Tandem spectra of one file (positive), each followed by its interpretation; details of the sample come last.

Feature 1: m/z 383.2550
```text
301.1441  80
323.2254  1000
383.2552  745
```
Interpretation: Not annotated. Elutes at 3.2 min.

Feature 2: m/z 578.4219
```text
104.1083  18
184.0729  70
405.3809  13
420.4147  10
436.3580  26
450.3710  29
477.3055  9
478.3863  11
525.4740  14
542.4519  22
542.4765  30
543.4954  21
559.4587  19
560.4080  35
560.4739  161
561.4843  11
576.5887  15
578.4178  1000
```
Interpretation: Level 3: LPC 22:1 | C30H60NO7P | [M+H]+. Elutes at 3.5 min.
Fragment ions: 104.1083 C5H14NO+; 184.0729 C5H15NO4P+; 436.3580 C23H51NO4P+ (C7H10O3 lost); 450.3710 C24H53NO4P+ (C6H8O3 lost); 560.4080 C30H59NO6P+ (H2O lost); 578.4178 C30H61NO7P+ (precursor)

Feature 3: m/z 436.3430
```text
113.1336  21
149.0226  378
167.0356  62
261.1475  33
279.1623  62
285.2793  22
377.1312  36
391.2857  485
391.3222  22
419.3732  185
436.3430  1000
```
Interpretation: Likely formula C26H42O4 ([M+NH4]+, ion C26H46NO4+). Likely class: Benzene and substituted derivatives. Elutes at 3.6 min.
Fragment ions: 113.1336 C8H17+; 149.0226 C8H5O3+; 285.2793 C18H37O2+ (C8H9NO2 lost); 391.2857 C24H39O4+ (C2H7N lost); 391.3222 C25H43O3+ (CH3NO lost); 436.3430 C26H46NO4+ (precursor)

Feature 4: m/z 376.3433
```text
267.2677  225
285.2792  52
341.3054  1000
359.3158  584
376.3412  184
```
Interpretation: Likely formula C21H42O4 ([M+NH4]+, ion C21H46NO4+). Likely class: Glycerolipids. Elutes at 3.7 min.
Fragment ions: 267.2677 C18H35O+ (C3H11NO3 lost); 285.2792 C18H37O2+ (C3H9NO2 lost); 341.3054 C21H41O3+ (H2O + NH3 lost); 359.3158 C21H43O4+ (NH3 lost); 376.3412 C21H46NO4+ (precursor)

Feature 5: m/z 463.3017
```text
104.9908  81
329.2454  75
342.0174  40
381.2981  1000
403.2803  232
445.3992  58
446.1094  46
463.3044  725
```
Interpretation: Unknown. Elutes at 3.7 min.

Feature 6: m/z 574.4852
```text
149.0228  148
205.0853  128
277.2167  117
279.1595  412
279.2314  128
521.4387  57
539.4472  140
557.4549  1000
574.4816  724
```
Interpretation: Best ion formula, uncertain: C36H64NO4+. Elutes at 3.9 min.
Fragment ions: 149.0228 C8H5O3+; 205.0853 C12H13O3+; 277.2167 C18H29O2+; 279.1595 C16H23O4+; 279.2314 C18H31O2+; 521.4387 C36H57O2+ (2 H2O + NH3 lost); 539.4472 C36H59O3+ (H2O + NH3 lost); 557.4549 C36H61O4+ (NH3 lost); 574.4816 C36H64NO4+ (precursor)

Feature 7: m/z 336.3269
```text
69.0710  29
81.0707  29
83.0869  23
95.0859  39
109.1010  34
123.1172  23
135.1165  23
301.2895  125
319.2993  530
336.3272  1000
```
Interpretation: Composition C22H42NO+; not identified further. Elutes at 3.9 min.
Fragment ions: 69.0710 C5H9+; 81.0707 C6H9+; 83.0869 C6H11+; 95.0859 C7H11+; 109.1010 C8H13+; 123.1172 C9H15+; 135.1165 C10H15+; 301.2895 C22H37+ (H2O + NH3 lost); 319.2993 C22H39O+ (NH3 lost); 336.3272 C22H42NO+ (precursor)

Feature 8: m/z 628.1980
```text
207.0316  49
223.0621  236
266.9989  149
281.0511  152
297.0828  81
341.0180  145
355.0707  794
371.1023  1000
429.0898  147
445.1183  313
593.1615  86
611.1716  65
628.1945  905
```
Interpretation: Unassigned. Elutes at 3.9 min.

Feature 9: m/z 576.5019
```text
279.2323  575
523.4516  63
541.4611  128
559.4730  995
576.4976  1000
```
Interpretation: Likely formula C36H62O4 ([M+NH4]+, ion C36H66NO4+). Likely class: Fatty Acyls. Elutes at 4.1 min.
Fragment ions: 279.2323 C18H31O2+; 523.4516 C36H59O2+ (2 H2O + NH3 lost); 541.4611 C36H61O3+ (H2O + NH3 lost); 559.4730 C36H63O4+ (NH3 lost); 576.4976 C36H66NO4+ (precursor)

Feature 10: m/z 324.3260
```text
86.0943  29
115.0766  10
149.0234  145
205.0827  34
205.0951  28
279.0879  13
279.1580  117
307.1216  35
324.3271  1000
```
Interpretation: Unknown. Elutes at 4.2 min.

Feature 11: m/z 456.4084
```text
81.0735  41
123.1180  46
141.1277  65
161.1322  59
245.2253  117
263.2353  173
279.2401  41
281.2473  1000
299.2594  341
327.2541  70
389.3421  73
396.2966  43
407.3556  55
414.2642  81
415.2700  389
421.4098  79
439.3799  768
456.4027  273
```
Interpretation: Likely formula C27H50O4 ([M+NH4]+, ion C27H54NO4+). Elutes at 4.2 min.
Fragment ions: 123.1180 C9H15+; 141.1277 C9H17O+; 161.1322 C12H17+; 245.2253 C18H29+; 281.2473 C18H33O2+ (C9H21NO2 lost); 299.2594 C18H35O3+ (C9H19NO lost); 327.2541 C19H35O4+ (C8H19N lost); 389.3421 C26H45O2+ (CH9NO2 lost); 439.3799 C27H51O4+ (NH3 lost); 456.4027 C27H54NO4+ (precursor)

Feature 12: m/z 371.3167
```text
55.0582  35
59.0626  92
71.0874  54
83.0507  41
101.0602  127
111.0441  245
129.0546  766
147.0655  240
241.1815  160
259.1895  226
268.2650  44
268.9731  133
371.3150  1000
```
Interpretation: Likely formula C22H42O4 ([M+H]+, ion C22H43O4+). Likely class: Fatty Acyls. Elutes at 4.3 min.
Fragment ions: 101.0602 C5H9O2+; 111.0441 C6H7O2+; 129.0546 C6H9O3+; 147.0655 C6H11O4+; 241.1815 C14H25O3+ (C8H18O lost); 259.1895 C14H27O4+ (C8H16 lost); 371.3150 C22H43O4+ (precursor)
Structure candidates for C22H42O4 [M+H]+, most likely first: Di(2-ethylhexyl) adipate, CCCCC(CC)COC(=O)CCCCC(=O)OCC(CC)CCCC, p=0.30; Dioctyl adipate, CCCCCCCCOC(=O)CCCCC(=O)OCCCCCCCC, p=0.12; bis(6-methylheptyl) hexanedioate, CC(C)CCCCCOC(=O)CCCCC(=O)OCCCCCC(C)C, p=0.04; other, p=0.54

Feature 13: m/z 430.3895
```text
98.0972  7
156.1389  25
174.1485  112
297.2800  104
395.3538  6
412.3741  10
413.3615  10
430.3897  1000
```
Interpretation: Composition C25H52NO4+; not identified further. Likely class: Fatty Acyls. Elutes at 4.4 min.
Fragment ions: 98.0972 C6H12N+; 156.1389 C9H18NO+; 174.1485 C9H20NO2+; 297.2800 C19H37O2+ (C6H15NO2 lost); 395.3538 C25H47O3+ (H2O + NH3 lost); 413.3615 C25H49O4+ (NH3 lost); 430.3897 C25H52NO4+ (precursor)

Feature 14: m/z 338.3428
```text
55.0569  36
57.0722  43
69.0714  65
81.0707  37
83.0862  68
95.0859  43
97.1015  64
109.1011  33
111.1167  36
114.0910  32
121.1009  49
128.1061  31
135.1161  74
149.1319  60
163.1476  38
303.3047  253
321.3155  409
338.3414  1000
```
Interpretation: [M+H]+ of FA 22:1 amide, C22H43NO; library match, given at the level the spectrum supports. Class: fatty acid amide. Elutes at 4.5 min.
Fragment ions: 81.0707 C6H9+; 83.0862 C6H11+; 95.0859 C7H11+; 97.1015 C7H13+; 109.1011 C8H13+; 111.1167 C8H15+; 114.0910 C6H12NO+; 121.1009 C9H13+; 128.1061 C7H14NO+; 135.1161 C10H15+; 149.1319 C11H17+ (C11H27NO lost); 163.1476 C12H19+ (C10H25NO lost); 303.3047 C22H39+ (H2O + NH3 lost); 321.3155 C22H41O+ (NH3 lost); 338.3414 C22H44NO+ (precursor)

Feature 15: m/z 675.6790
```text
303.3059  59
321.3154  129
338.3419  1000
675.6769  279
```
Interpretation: Composition C44H87N2O2+; not identified further. Likely class: Fatty Acyls. Elutes at 4.6 min.
Fragment ions: 303.3059 C22H39+; 321.3154 C22H41O+; 338.3419 C22H44NO+; 675.6769 C44H87N2O2+ (precursor)

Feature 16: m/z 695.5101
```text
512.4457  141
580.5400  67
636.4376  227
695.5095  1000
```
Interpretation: [M+Na]+ of SM 32:2;O2, C37H73N2O6P. Elutes at 4.6 min.
Fragment ions: 636.4376 C34H64NNaO6P+ (C3H9N lost); 695.5095 C37H73N2NaO6P+ (precursor)

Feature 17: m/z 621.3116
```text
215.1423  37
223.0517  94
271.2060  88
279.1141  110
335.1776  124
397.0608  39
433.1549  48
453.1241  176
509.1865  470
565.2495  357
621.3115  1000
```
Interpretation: Likely formula C33H50O7P2 ([M+H]+, ion C33H51O7P2+). Likely class: Benzene and substituted derivatives. Elutes at 4.7 min.
Fragment ions: 215.1423 C15H19O+; 223.0517 C11H12O3P+; 271.2060 C19H27O+; 397.0608 C17H19O7P2+; 433.1549 C19H31O7P2+ (C14H20 lost); 453.1241 C21H27O7P2+ (C12H24 lost); 509.1865 C25H35O7P2+ (C8H16 lost); 565.2495 C29H43O7P2+ (C4H8 lost); 621.3115 C33H51O7P2+ (precursor)
Structure candidates for C33H50O7P2 [M+H]+, most likely first: CC(C)(C)c1ccc(OP2OCC3(CO2)COP(=O)(Oc2ccc(C(C)(C)C)cc2C(C)(C)C)OC3)c(C(C)(C)C)c1, p=0.30; CC(C)(C)c1ccc(OP2(=O)OCC3(CO2)COP(=O)(c2ccc(C(C)(C)C)cc2C(C)(C)C)OC3)c(C(C)(C)C)c1 (in silico), p=0.04; other, p=0.66

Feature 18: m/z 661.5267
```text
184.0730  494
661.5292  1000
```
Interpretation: Likely formula C36H73N2O6P ([M+H]+, ion C36H74N2O6P+). Likely class: Sphingolipids. Elutes at 4.8 min.
Fragment ions: 184.0730 C5H15NO4P+; 661.5292 C36H74N2O6P+ (precursor)

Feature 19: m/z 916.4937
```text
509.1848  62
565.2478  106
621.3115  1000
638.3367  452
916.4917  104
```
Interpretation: No confident match or formula. Elutes at 4.8 min.

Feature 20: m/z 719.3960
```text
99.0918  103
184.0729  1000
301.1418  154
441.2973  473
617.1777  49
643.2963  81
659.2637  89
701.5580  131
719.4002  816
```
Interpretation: No confident match or formula. Elutes at 4.8 min.

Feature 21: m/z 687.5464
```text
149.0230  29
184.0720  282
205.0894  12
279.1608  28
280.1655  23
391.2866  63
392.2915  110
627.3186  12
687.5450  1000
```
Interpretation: Lipid: SM 33:2;O2 (C38H75N2O6P, [M+H]+). Only the total of carbons and double bonds is known. Elutes at 5.1 min.
Fragment ions: 149.0230 C8H5O3+; 184.0720 C5H15NO4P+; 280.1655 C12H27NO4P+; 392.2915 C20H43NO4P+; 687.5450 C38H76N2O6P+ (precursor)

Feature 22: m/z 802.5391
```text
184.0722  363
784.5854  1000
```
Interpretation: Unassigned. Elutes at 5.2 min.

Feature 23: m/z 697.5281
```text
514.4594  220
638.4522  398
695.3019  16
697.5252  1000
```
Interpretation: [M+Na]+ of SM 32:1;O2, C37H75N2O6P. Elutes at 5.2 min.
Fragment ions: 638.4522 C34H66NNaO6P+ (C3H9N lost); 697.5252 C37H75N2NaO6P+ (precursor)

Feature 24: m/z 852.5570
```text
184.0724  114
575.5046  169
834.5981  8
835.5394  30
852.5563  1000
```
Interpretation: Composition C43H83NO13P+; not identified further. Likely class: Glycerophospholipids. Elutes at 5.3 min.
Fragment ions: 184.0724 C5H15NO4P+; 575.5046 C37H67O4+; 835.5394 C43H80O13P+ (NH3 lost); 852.5563 C43H83NO13P+ (precursor)

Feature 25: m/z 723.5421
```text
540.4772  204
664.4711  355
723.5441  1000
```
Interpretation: Likely formula C39H77N2O6P ([M+Na]+, ion C39H77N2NaO6P+). Likely class: Sphingolipids. Elutes at 5.4 min.
Fragment ions: 664.4711 C36H68NNaO6P+ (C3H9N lost); 723.5441 C39H77N2NaO6P+ (precursor)

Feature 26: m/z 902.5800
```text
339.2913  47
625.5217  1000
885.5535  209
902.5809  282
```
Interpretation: Likely formula C47H81O13P ([M+NH4]+, ion C47H85NO13P+). Likely class: Glycerophospholipids. Elutes at 5.4 min.
Fragment ions: 339.2913 C21H39O3+; 885.5535 C47H82O13P+ (NH3 lost); 902.5809 C47H85NO13P+ (precursor)

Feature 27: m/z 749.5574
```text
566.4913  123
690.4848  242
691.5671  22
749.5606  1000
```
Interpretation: Likely formula C41H79N2O6P ([M+Na]+, ion C41H79N2NaO6P+). Likely class: Sphingolipids. Elutes at 5.6 min.
Fragment ions: 690.4848 C38H70NNaO6P+ (C3H9N lost); 749.5606 C41H79N2NaO6P+ (precursor)

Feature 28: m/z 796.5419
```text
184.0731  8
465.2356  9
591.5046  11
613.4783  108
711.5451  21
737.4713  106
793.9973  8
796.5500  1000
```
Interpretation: [M+Na]+ of PC 34:2;O, C42H80NO9P. Elutes at 5.6 min.
Fragment ions: 465.2356 C23H39NaO6P+; 737.4713 C39H71NaO9P+ (C3H9N lost); 796.5500 C42H80NNaO9P+ (precursor)

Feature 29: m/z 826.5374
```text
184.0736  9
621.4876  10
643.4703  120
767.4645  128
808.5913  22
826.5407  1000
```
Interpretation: Likely formula C46H78NO8P ([M+Na]+, ion C46H78NNaO8P+). Likely class: Glycerophospholipids. Elutes at 5.6 min.
Fragment ions: 767.4645 C43H69NaO8P+ (C3H9N lost); 826.5407 C46H78NNaO8P+ (precursor)

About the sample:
Species: Homo sapiens
Time: baseline
Material: serum
Clinical group: fatty liver disease (NAFLD)
Method: positive mode QTOF
Treatment: subcutaneous leptin
Title: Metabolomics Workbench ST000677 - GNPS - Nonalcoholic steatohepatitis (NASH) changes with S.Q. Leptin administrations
